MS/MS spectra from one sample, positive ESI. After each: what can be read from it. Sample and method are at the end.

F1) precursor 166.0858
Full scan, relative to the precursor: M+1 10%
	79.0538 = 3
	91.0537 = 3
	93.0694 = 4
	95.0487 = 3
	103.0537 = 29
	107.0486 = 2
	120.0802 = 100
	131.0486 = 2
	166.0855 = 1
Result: [M+H]+, C9H11NO2, NC(Cc1ccccc1)C(=O)O, Phenylalanine [level 2]. Compound class: Organic acids and derivatives > Carboxylic acids and derivatives. tR 488 s. Collision energy 35.
Fragment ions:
  79.0538: C6H7+ loss of C3H5NO2
  91.0537: C7H7+ loss of C2H5NO2
  93.0694: C7H9+ loss of C2H3NO2
  95.0487: C6H7O+ loss of C3H5NO
  103.0537: C8H7+ loss of CH5NO2
  107.0486: C7H7O+ loss of C2H5NO
  120.0802: C8H10N+ loss of CH2O2
  166.0855: precursor

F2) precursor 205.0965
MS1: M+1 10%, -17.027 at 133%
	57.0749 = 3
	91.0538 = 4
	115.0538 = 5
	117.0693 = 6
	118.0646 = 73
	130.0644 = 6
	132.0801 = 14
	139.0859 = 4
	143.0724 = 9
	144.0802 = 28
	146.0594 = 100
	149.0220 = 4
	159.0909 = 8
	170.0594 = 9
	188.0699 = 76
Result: Putatively Tryptophan (C11H12N2O2, [M+H]+): NC(Cc1c[nH]c2ccccc12)C(=O)O. Compound class: Indoles and derivatives. tR 491 s. Collision energy 35.
Fragment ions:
  91.0538: C7H7+
  115.0538: C9H7+ loss of C2H6N2O2
  117.0693: C9H9+ loss of C2H4N2O2
  118.0646: C8H8N+ (piece *c1c[nH]c2ccccc12)
  130.0644: C9H8N+ indolylmethyl (quinolinium)
  132.0801: C9H10N+ (piece *Cc1c[nH]c2ccccc12)
  144.0802: C10H10N+ loss of CH3NO2
  146.0594: C9H8NO+ loss of C2H5NO
  159.0909: C10H11N2+ tryptophan immonium
  170.0594: C11H8NO+ loss of H2O + NH3
  188.0699: C11H10NO2+ loss of NH3

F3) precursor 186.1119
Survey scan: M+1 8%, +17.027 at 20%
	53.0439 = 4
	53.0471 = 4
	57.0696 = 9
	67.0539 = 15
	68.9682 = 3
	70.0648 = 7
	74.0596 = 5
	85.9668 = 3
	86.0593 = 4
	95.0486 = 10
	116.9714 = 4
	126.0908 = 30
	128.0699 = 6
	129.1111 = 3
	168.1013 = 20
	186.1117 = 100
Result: Composition C9H16NO3+; not identified further. Confidence 1.00. tR 495 s. Collision energy 35.
Fragment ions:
  57.0696: C4H9+
  67.0539: C5H7+
  70.0648: C4H8N+
  74.0596: C3H8NO+
  86.0593: C4H8NO+
  95.0486: C6H7O+ loss of C3H9NO2
  126.0908: C7H12NO+ loss of C2H4O2
  128.0699: C6H10NO2+ loss of C3H6O
  168.1013: C9H14NO2+ loss of H2O
  186.1117: precursor

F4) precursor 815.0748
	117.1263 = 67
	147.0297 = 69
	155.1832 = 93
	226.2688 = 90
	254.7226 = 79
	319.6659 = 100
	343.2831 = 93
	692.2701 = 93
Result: Unknown. tR 503 s. Collision energy 35.

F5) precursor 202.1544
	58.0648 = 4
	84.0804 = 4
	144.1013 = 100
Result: Composition C9H20N3O2+; not identified further. Confidence 0.97. tR 503 s. Collision energy 35.
Fragment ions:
  144.1013: C7H14NO2+ loss of C2H6N2

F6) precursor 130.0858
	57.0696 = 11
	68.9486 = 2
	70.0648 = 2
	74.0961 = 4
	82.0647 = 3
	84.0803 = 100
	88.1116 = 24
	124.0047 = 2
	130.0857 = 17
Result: Likely formula C6H11NO2 ([M+H]+, ion C6H12NO2+). Class: Carboxylic acids and derivatives. Confidence 0.98. tR 506 s. Collision energy 35.
Fragment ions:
  57.0696: C4H9+ loss of C2H3NO2
  74.0961: C4H12N+ loss of C2O2
  84.0803: C5H10N+ loss of CH2O2
  130.0857: precursor
Possible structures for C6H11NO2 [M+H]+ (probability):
  0.34 N-Methyl-L-proline, CN1CCCC1C(=O)O
  0.07 Pipecolic acid, O=C(O)C1CCCCN1
  0.59 not listed

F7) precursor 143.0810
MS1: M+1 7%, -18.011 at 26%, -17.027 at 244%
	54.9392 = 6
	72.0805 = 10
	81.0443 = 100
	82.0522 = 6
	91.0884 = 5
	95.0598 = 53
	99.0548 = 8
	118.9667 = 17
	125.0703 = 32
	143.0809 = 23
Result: Likely formula C6H10N2O2 ([M+H]+, ion C6H11N2O2+). Confidence 0.96. tR 515 s. Collision energy 35.
Fragment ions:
  72.0805: C4H10N+ loss of C2HNO2
  81.0443: C4H5N2+ loss of C2H6O2
  95.0598: C5H7N2+ loss of CH4O2
  99.0548: C4H7N2O+ loss of C2H4O
  125.0703: C6H9N2O+ loss of H2O
  143.0809: precursor

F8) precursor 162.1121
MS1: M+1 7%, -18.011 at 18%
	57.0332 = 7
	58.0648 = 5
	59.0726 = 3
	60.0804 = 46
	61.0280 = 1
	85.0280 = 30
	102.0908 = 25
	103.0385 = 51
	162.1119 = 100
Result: Composition C7H16NO3+; not identified further. Confidence 1.00. tR 518 s. Collision energy 35.
Fragment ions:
  57.0332: C3H5O+
  58.0648: C3H8N+
  60.0804: C3H10N+
  85.0280: C4H5O2+ loss of C3H11NO
  102.0908: C5H12NO+ loss of C2H4O2
  103.0385: C4H7O3+ loss of C3H9N
  162.1119: precursor

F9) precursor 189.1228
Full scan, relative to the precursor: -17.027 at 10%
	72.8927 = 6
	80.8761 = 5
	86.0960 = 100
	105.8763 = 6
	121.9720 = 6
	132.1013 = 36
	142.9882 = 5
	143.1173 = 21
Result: Likely formula C8H16N2O3 ([M+H]+, ion C8H17N2O3+). Class: Carboxylic acids and derivatives. Confidence 0.96. tR 519 s. Collision energy 35.
Fragment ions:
  86.0960: C5H12N+
  132.1013: C6H14NO2+ loss of C2H3NO
  143.1173: C7H15N2O+ loss of CH2O2
Possible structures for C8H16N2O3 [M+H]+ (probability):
  0.15 Gly-Ile, CCC(C)C(NC(=O)CN)C(=O)O
  0.12 Gly-Leu, CC(C)CC(NC(=O)CN)C(=O)O
  0.73 not listed

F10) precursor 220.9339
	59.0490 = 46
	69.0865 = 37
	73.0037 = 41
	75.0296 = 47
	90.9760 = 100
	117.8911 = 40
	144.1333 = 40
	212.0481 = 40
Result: No annotation. tR 519 s. Collision energy 35.

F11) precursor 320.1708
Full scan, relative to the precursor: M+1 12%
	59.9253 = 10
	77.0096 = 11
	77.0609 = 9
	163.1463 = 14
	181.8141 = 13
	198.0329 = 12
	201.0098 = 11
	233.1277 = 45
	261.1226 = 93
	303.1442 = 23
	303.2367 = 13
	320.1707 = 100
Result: Likely formula C15H21N5O3 ([M+H]+, ion C15H22N5O3+). Confidence 0.93. tR 523 s. Collision energy 35.
Fragment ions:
  163.1463: C12H19+
  233.1277: C13H17N2O2+ loss of C2H5N3O
  261.1226: C14H17N2O3+ loss of CH5N3
  303.1442: C15H19N4O3+ loss of NH3
  320.1707: precursor
Possible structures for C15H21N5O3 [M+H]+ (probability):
  0.48 N=C(N)NCCCC1NC(=O)C(Cc2ccc(O)cc2)NC1=O
  0.52 not listed

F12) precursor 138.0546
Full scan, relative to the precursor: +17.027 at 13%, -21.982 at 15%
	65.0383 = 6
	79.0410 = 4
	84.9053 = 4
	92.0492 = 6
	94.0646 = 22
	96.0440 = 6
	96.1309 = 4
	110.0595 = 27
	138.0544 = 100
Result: Composition C7H8NO2+; not identified further. Class: Pyridines and derivatives. Confidence 1.00. tR 526 s. Collision energy 35.
Fragment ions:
  65.0383: C5H5+ loss of C2H3NO2
  79.0410: C5H5N+•
  92.0492: C6H6N+ loss of CH2O2
  94.0646: C6H8N+ loss of CO2
  96.0440: C5H6NO+ loss of C2H2O
  110.0595: C6H8NO+ loss of CO
  138.0544: precursor

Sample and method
Organism or sample type: Homo sapiens
Mass spectrometer: Obitrap ID-X Tribrid
Method: HILIC, positive ESI, metabolomics
Material: tibial bone
Decomposition stage: Skeletonised
Clinical group: deceased body donor
Time: 872 days post-mortem
Title: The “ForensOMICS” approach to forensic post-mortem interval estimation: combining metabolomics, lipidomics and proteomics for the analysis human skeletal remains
